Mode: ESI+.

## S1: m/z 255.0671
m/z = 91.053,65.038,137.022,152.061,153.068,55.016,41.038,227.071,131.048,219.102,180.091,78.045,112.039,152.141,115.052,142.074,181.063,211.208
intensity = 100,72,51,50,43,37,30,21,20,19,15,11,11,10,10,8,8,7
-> Ion formula C15H11O4+; adduct and structure open. Confidence 0.99. RT = 247 s.
Peaks:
- 181.063: C13H9O+ loss of C2H2O3
- 153.068: C12H9+
- 152.061: C12H8+•
- 137.022: C7H5O3+
- 131.048: C9H7O+
- 91.053: C7H7+
- 78.045: C6H6+•
- 65.038: C5H5+
- 41.038: C3H5+

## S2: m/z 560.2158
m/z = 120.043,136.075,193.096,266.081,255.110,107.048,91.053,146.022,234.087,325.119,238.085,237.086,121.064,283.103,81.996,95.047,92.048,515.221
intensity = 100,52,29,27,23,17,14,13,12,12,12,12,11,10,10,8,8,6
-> Not annotated. RT = 245 s

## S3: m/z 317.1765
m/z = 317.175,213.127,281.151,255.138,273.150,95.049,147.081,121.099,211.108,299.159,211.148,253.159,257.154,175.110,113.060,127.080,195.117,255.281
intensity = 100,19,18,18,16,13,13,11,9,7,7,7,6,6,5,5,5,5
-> Ion formula C19H25O4+; adduct and structure open. Confidence 0.93. RT = 248 s.
Possible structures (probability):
- Rubrosterone, CC12CC(O)C(O)CC1C(=O)C=C1C2CCC2(C)C(=O)CCC12O as [M+H-H2O]+: 0.16
- CC12CCCC(=O)C1C1(C)CC(c3ccoc3)OC(=O)C1CC2 as [M+H]+: 0.13
- CC12CCC(=O)CC1C1(C)CC(c3ccoc3)OC(=O)C1CC2 as [M+H]+: 0.04
- other: 0.67
Peaks:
- 317.175: C19H25O4+ (precursor)
- 281.151: C19H21O2+ loss of 2 H2O
- 255.138: C17H19O2+ loss of C2H6O2
- 213.127: C15H17O+
- 211.148: C16H19+
- 175.110: C12H15O+
- 147.081: C10H11O+
- 113.060: C6H9O2+
- 95.049: C6H7O+

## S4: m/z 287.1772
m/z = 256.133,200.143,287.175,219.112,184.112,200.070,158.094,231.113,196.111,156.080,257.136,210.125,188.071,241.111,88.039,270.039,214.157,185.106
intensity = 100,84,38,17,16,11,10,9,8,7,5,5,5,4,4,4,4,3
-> Ion C17H23N2O2+, likely [M+H]+ of C17H22N2O2; structure open. Confidence 0.97. RT = 251 s.
Possible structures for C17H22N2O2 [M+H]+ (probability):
- CNC(Cc1c[nH]c2cccc(CC=C(C)C)c12)C(=O)O: 0.27
- CC(C)=CCC12CC(C(=O)O)N(C)C1Nc1ccccc12 (in silico): 0.05
- other: 0.68
Peaks:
- 287.175: C17H23N2O2+ (precursor)
- 256.133: C16H18NO2+ loss of CH5N
- 219.112: C12H15N2O2+ loss of C5H8
- 210.125: C15H16N+ loss of C2H7NO2
- 200.143: C14H18N+ loss of C3H5NO2
- 200.070: C12H10NO2+ loss of C5H13N
- 196.111: C14H14N+ loss of C3H9NO2
- 188.071: C11H10NO2+ loss of C6H13N
- 158.094: C11H12N+
- 156.080: C11H10N+
- 88.039: C3H6NO2+

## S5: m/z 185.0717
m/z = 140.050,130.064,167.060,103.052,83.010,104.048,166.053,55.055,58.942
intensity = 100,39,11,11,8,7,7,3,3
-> Ion C11H9N2O+, likely [M+H]+ of C11H8N2O; structure open. Confidence 0.95. RT = 245 s.
Possible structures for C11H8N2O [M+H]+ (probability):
- Oc1nccc2c1[nH]c1ccccc12: 0.05
- 2,9-dihydropyrido[3,4-b]indol-3-one, O=c1cc2c(c[nH]1)[nH]c1ccccc12: 0.04
- 2,5-dihydropyrido[4,3-b]indol-1-one, O=c1[nH]ccc2[nH]c3ccccc3c12: 0.03
- other: 0.88
Peaks:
- 167.060: C11H7N2+ loss of H2O
- 140.050: C10H6N+ loss of CH3NO
- 130.064: C9H8N+ loss of C2HNO
- 104.048: C7H6N+ loss of C4H3NO

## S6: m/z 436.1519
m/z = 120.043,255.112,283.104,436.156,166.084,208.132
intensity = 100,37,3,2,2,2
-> Unassigned. RT = 249 s

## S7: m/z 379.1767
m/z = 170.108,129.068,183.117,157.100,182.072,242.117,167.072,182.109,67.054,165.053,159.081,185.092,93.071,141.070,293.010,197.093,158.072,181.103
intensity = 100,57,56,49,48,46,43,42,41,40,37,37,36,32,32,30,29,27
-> Ion C20H27O7+, likely [M+H]+ of C20H26O7; structure open. Confidence 0.90. RT = 246 s.
Possible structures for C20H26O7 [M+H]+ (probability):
- Cnicin, C=C(C(=O)OC1CC(C)=CCCC(CO)=CC2OC(=O)C(=C)C21)C(O)CO: 0.26
- other: 0.74
Peaks:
- 182.109: C14H14+•
- 182.072: C13H10O+•
- 170.108: C13H14+•
- 165.053: C9H9O3+
- 158.072: C11H10O+•
- 157.100: C12H13+
- 141.070: C11H9+
- 67.054: C5H7+

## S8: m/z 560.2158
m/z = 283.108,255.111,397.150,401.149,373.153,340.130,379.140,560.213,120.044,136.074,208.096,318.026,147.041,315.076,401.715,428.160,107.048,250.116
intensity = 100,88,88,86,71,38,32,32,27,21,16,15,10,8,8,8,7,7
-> Not annotated. RT = 245 s

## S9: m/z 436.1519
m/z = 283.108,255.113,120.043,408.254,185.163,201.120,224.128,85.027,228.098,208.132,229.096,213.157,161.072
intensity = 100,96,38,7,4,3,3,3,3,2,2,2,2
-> Unassigned. RT = 249 s

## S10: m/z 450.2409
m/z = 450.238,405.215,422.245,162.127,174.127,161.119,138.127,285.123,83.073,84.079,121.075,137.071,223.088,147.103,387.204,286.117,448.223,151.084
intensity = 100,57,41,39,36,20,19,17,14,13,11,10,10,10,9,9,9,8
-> Ion C26H32N3O4+, likely [M+H]+ of C26H31N3O4; structure open. Confidence 0.94. RT = 244 s.
Possible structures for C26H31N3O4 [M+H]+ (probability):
- Cycloexpansamine A, CC1(C)CC(=O)c2c(O)ccc3c2N1C(=O)C31CC23CN4CCCC4(CC2C1(C)C)C(=O)N3: 0.12
- other: 0.88
Peaks:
- 450.238: C26H32N3O4+ (precursor)
- 405.215: C25H29N2O3+ loss of CH3NO
- 387.204: C25H27N2O2+ loss of CH5NO2
- 286.117: C15H16N3O3+
- 285.123: C16H17N2O3+
- 174.127: C12H16N+
- 162.127: C11H16N+
- 161.119: C11H15N+•
- 147.103: C10H13N+•
- 138.127: C9H16N+
- 121.075: C7H9N2+

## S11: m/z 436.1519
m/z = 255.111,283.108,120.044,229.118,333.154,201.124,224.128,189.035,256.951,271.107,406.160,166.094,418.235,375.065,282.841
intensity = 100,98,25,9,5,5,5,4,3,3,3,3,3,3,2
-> No annotation. RT = 251 s

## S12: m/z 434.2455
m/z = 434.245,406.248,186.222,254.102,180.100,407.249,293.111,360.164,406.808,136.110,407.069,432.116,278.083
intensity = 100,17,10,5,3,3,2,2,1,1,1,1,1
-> Unknown. RT = 251 s

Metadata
Organism or sample type: Aspergillus parvulus
Mass spectrometer: 6545 Q-TOF LC/MS
Setting: agar plate screening
Strain: IBT 22039
Medium: malt extract autolysate agar (Oxoid)
Study: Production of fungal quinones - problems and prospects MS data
